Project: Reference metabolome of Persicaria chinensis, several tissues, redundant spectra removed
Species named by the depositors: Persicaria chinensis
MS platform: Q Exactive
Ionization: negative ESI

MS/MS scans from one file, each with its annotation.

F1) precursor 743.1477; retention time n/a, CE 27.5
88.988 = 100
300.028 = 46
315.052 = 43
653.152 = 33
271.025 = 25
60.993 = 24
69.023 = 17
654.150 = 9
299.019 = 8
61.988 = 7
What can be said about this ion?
No confident match or formula.

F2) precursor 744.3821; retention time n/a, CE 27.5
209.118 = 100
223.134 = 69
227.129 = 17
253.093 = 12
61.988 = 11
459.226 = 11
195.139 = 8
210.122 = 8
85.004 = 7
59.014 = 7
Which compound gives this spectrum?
No confident match or formula.

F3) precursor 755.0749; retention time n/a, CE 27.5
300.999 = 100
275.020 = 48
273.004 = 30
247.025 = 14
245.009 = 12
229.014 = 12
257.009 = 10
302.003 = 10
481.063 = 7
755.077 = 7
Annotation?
Ion C33H23O21-, likely [M-H]- of C33H24O21; structure open. Likely class: Tannins.

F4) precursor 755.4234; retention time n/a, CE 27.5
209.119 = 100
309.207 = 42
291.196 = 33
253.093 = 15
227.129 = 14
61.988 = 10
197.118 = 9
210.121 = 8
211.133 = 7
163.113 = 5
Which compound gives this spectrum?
No confident match or formula.

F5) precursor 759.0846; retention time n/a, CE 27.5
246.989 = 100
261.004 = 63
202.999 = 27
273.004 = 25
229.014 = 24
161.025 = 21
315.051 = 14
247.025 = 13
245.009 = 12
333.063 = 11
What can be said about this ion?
Formula only (level 4): C36H24O19, [M-H]-.

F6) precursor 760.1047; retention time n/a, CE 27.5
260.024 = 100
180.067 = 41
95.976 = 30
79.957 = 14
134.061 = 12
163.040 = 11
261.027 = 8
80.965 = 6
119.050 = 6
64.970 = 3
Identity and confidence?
Unassigned.

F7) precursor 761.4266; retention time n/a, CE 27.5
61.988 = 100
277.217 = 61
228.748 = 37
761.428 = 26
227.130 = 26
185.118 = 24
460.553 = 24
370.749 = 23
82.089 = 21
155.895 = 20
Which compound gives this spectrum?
No confident match or formula.

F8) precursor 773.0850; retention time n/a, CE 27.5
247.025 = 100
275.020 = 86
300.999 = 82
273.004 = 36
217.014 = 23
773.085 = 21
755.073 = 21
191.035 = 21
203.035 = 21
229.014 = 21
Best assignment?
Ion C33H25O22-, likely [M-H]- of C33H26O22; structure open.

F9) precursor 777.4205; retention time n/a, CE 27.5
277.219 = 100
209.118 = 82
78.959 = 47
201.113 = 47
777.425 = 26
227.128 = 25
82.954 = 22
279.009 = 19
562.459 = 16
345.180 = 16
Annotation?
No annotation.

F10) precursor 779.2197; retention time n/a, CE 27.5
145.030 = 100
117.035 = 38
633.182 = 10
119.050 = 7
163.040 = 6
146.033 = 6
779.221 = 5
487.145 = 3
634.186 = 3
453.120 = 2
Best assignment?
Ion C39H39O17-, likely [M-H]- of C39H40O17; structure open.

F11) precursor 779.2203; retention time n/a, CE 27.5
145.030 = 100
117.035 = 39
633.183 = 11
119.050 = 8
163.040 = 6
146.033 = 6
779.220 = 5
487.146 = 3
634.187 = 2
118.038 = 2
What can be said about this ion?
Ion C39H39O17-, likely [M-H]- of C39H40O17; structure open. Likely class: Cinnamic acids and derivatives.

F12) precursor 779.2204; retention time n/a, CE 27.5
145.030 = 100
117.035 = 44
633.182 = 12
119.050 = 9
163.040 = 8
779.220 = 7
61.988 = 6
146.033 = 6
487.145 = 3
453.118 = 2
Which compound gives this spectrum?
Ion C39H39O17-, likely [M-H]- of C39H40O17; structure open. Likely class: Cinnamic acids and derivatives.

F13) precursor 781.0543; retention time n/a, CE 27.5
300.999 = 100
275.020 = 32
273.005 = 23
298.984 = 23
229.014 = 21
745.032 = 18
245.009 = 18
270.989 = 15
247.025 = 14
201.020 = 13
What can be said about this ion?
Ion C34H21O22-, likely [M-H]- of C34H22O22; structure open. Likely class: Tannins.

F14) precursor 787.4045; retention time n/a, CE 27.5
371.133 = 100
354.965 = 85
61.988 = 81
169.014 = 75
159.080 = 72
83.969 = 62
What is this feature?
No annotation.

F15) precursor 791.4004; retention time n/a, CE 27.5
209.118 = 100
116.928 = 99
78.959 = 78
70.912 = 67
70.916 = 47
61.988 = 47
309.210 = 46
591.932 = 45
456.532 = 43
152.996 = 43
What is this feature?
Unknown.

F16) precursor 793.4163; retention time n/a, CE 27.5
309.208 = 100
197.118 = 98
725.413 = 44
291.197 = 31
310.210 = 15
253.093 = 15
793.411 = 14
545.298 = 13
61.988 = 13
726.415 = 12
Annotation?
Unassigned.

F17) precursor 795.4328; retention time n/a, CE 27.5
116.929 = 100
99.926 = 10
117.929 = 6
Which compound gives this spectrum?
No annotation.

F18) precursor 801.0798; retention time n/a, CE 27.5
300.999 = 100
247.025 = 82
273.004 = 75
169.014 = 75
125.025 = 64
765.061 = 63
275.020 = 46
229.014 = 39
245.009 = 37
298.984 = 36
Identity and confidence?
Ion C34H25O23-, likely [M-H]- of C34H26O23; structure open. Likely class: Tannins.

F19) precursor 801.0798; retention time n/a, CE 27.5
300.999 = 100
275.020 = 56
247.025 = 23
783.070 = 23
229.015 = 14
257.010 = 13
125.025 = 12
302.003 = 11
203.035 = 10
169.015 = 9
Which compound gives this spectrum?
Ion C34H25O23-, likely [M-H]- of C34H26O23; structure open. Likely class: Tannins.

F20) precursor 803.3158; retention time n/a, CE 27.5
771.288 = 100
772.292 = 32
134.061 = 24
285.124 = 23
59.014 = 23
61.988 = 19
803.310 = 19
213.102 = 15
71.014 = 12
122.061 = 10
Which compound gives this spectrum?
Composition C41H47N4O13-; not identified further. Likely class: Tetrapyrroles and derivatives.
